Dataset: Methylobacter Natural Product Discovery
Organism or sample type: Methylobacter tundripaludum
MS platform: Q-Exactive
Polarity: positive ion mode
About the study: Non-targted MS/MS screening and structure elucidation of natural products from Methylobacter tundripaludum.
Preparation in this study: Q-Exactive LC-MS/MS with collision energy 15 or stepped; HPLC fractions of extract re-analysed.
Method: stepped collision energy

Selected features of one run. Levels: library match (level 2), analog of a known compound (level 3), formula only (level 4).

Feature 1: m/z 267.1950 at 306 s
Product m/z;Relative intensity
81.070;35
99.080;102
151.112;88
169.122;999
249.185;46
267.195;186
The ion is C16H27O3+.
Fragment ions: 267.195 = C16H27O3+ (precursor); 249.185 = C16H25O2+ loss of H2O; 169.122 = C10H17O2+ loss of C6H10O; 151.112 = C10H15O+; 99.080 = C6H11O+

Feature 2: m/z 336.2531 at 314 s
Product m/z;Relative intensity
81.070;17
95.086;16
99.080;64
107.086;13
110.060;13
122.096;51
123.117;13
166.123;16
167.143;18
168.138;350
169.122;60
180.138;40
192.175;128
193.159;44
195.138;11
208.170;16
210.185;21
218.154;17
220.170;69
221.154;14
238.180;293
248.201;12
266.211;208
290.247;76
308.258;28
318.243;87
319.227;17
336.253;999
Likely formula C20H33NO3 ([M+H]+, ion C20H34NO3+).
Fragment ions: 336.253 = C20H34NO3+ (precursor); 319.227 = C20H31O3+ loss of NH3; 318.243 = C20H32NO2+ loss of H2O; 308.258 = C19H34NO2+ loss of CO; 290.247 = C19H32NO+ loss of CH2O2; 266.211 = C16H28NO2+ loss of C4H6O; 238.180 = C14H24NO2+ loss of C6H10O; 220.170 = C14H22NO+; 218.154 = C14H20NO+; 210.185 = C13H24NO+; 208.170 = C13H22NO+; 193.159 = C13H21O+; 192.175 = C13H22N+; 180.138 = C11H18NO+; 169.122 = C10H17O2+; 168.138 = C10H18NO+; 167.143 = C11H19O+; 166.123 = C10H16NO+; 122.096 = C8H12N+; 99.080 = C6H11O+; 95.086 = C7H11+; 81.070 = C6H9+

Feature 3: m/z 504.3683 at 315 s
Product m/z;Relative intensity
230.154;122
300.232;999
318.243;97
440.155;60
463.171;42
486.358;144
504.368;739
The ion is C30H50NO5+.
Fragment ions: 504.368 = C30H50NO5+ (precursor); 486.358 = C30H48NO4+ loss of H2O; 318.243 = C20H32NO2+; 300.232 = C20H30NO+; 230.154 = C15H20NO+

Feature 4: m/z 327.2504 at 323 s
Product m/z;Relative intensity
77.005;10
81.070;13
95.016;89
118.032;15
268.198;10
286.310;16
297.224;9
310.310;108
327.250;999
No annotation.

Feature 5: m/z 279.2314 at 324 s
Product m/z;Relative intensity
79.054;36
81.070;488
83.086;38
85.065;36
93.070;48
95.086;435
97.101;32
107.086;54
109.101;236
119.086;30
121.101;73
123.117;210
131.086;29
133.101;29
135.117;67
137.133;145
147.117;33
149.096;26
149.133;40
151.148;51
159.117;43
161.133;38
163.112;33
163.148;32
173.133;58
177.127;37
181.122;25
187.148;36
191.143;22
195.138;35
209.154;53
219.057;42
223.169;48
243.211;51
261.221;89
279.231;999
[M+H]+ of FA 18:3, C18H30O2; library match, given at the level the spectrum supports. Double-bond position and branching are not determined.
Fragment ions: 279.231 = C18H31O2+ (precursor); 261.221 = C18H29O+ loss of H2O; 243.211 = C18H27+ loss of 2 H2O; 223.169 = C14H23O2+ loss of C4H8; 209.154 = C13H21O2+ loss of C5H10; 195.138 = C12H19O2+ loss of C6H12; 191.143 = C13H19O+ loss of C5H12O; 181.122 = C11H17O2+ loss of C7H14; 177.127 = C12H17O+; 163.148 = C12H19+; 163.112 = C11H15O+; 161.133 = C12H17+; 151.148 = C11H19+; 149.133 = C11H17+; 149.096 = C10H13O+; 147.117 = C11H15+; 137.133 = C10H17+; 135.117 = C10H15+; 133.101 = C10H13+; 131.086 = C10H11+; 123.117 = C9H15+; 121.101 = C9H13+; 119.086 = C9H11+; 109.101 = C8H13+; 107.086 = C8H11+; 97.101 = C7H13+; 95.086 = C7H11+; 93.070 = C7H9+; 83.086 = C6H11+; 81.070 = C6H9+; 79.054 = C6H7+

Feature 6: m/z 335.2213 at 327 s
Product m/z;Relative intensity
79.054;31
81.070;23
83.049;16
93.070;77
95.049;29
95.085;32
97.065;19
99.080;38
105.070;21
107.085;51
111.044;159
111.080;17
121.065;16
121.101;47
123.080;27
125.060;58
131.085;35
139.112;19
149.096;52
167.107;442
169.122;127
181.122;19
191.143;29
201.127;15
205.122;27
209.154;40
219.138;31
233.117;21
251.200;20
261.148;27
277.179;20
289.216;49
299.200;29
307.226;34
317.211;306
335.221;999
The ion is C20H31O4+.
Fragment ions: 335.221 = C20H31O4+ (precursor); 317.211 = C20H29O3+ loss of H2O; 307.226 = C19H31O3+ loss of CO; 299.200 = C20H27O2+ loss of 2 H2O; 289.216 = C19H29O2+ loss of CH2O2; 277.179 = C17H25O3+ loss of C3H6O; 261.148 = C16H21O3+ loss of C4H10O; 251.200 = C16H27O2+ loss of C4H4O2; 233.117 = C14H17O3+; 219.138 = C14H19O2+; 209.154 = C13H21O2+; 205.122 = C13H17O2+; 191.143 = C13H19O+; 181.122 = C11H17O2+; 169.122 = C10H17O2+; 167.107 = C10H15O2+; 149.096 = C10H13O+; 139.112 = C9H15O+; 131.085 = C10H11+; 125.060 = C7H9O2+; 123.080 = C8H11O+; 121.101 = C9H13+; 111.044 = C6H7O2+; 107.085 = C8H11+; 105.070 = C8H9+; 99.080 = C6H11O+; 97.065 = C6H9O+; 95.085 = C7H11+; 95.049 = C6H7O+; 93.070 = C7H9+; 81.070 = C6H9+; 79.054 = C6H7+

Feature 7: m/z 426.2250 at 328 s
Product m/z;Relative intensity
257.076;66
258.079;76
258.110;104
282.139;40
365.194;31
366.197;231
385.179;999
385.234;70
Unassigned.

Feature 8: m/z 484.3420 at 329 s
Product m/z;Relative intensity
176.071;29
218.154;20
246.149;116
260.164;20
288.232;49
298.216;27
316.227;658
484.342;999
Likely formula C30H45NO4 ([M+H]+, ion C30H46NO4+).
Fragment ions: 484.342 = C30H46NO4+ (precursor); 316.227 = C20H30NO2+; 298.216 = C20H28NO+; 288.232 = C19H30NO+; 246.149 = C15H20NO2+; 176.071 = C10H10NO2+
